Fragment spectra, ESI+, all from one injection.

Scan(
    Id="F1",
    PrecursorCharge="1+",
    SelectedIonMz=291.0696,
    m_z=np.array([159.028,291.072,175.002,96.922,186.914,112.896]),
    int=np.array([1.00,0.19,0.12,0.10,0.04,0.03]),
    ion=["C5H4N4NaO+","C10H12N4NaO5+ (precursor)","C7H4NaO4+","","",""]
)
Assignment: Best structure, with high confidence: Inosine, O=c1nc[nH]c2c1ncn2C1OC(CO)C(O)C1O (C10H12N4O5, [M+Na]+). Class: Purine nucleosides. Retention time: 0.3 min.
Chance of each structure for C10H12N4O5 [M+Na]+: Inosine, O=c1nc[nH]c2c1ncn2C1OC(CO)C(O)C1O 0.96 | none of these 0.04

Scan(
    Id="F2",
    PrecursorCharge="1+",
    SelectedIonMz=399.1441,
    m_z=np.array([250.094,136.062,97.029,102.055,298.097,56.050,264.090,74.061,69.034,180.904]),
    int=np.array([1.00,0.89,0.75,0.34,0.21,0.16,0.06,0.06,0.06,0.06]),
    ion=["C10H12N5O3+ (piece *CC1OC(n2cnc3c(N)ncnc32)C(O)C1O)","","C5H5O2+","C4H8NO2+ (piece *CCC(N)C(=O)O)","C11H16N5O3S+","C3H6N+","","C3H8NO+","C4H5O+",""]
)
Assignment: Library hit: S-adenosyl-L-methionine; C15H23N6O5S; [M]+; C1(n2cnc3c(N)ncnc32)OC(C[S+](C)CCC(N)C(=O)O)C(O)C1O. (Nucleosides, nucleotides, and analogues / 5-deoxyribonucleosides). Retention time: 0.3 min.

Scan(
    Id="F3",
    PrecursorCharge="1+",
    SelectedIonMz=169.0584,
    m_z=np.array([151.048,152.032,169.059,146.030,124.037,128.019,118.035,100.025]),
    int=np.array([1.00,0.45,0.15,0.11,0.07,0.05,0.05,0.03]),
    ion=["C5H8N2NaO2+ loss of H2O","C5H7NNaO3+ loss of NH3","C5H10N2NaO3+ (precursor)","","C4H7NNaO2+ loss of CH3NO","","",""]
)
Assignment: Best structure, with high confidence: Glutamine, NC(=O)CCC(N)C(=O)O (C5H10N2O3, [M+Na]+). Class: Carboxylic acids and derivatives. Retention time: 0.3 min.
Chance of each structure for C5H10N2O3 [M+Na]+: Glutamine, NC(=O)CCC(N)C(=O)O 0.92 | none of these 0.08

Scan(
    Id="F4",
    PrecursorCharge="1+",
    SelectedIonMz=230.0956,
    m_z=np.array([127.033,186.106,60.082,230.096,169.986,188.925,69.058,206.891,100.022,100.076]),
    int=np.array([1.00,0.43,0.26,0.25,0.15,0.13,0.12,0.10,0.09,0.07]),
    ion=["C5H7N2S+","C8H16N3S+ loss of CO2","C3H10N+","C9H16N3O2S+ (precursor)","","","","","C4H6NS+",""]
)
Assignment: Tentative: Ergothioneine (C9H15N3O2S, [M+H]+), C[N+](C)(C)C(Cc1c[nH]c(=S)[nH]1)C(=O)[O-], or a close isomer. Compound class: Organic acids and derivatives / Carboxylic acids and derivatives. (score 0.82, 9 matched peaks). Retention time: 0.4 min.

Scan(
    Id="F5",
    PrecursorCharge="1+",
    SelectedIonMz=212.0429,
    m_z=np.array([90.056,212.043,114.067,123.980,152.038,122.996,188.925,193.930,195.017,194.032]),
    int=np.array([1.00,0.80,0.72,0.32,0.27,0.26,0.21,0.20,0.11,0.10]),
    ion=["C3H8NO2+","C4H11N3O5P+ (precursor)","C4H8N3O+ loss of H3PO4","CH3NO4P+ loss of C3H8N2O","","","","","C4H8N2O5P+ loss of NH3",""]
)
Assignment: C4H10N3O5P, [M+H]+: Phosphocreatine or an isomer (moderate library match). CN(CC(=O)O)C(=N)NP(=O)(O)O. Belongs to Organic acids and derivatives > Carboxylic acids and derivatives. Retention time: 0.4 min.

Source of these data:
Source: Mus musculus
Instrument: Q Exactive Plus
Sample: treatment: influenza A virus infection; extract: methanol-water then dichloromethane-methanol; latitude and longitude as deposited: 35.19 N, 97.44 W; material: lung tissue; health: influenza; method: C8 reverse phase, positive polarity, ddMS2, Q Exactive Plus
Dataset: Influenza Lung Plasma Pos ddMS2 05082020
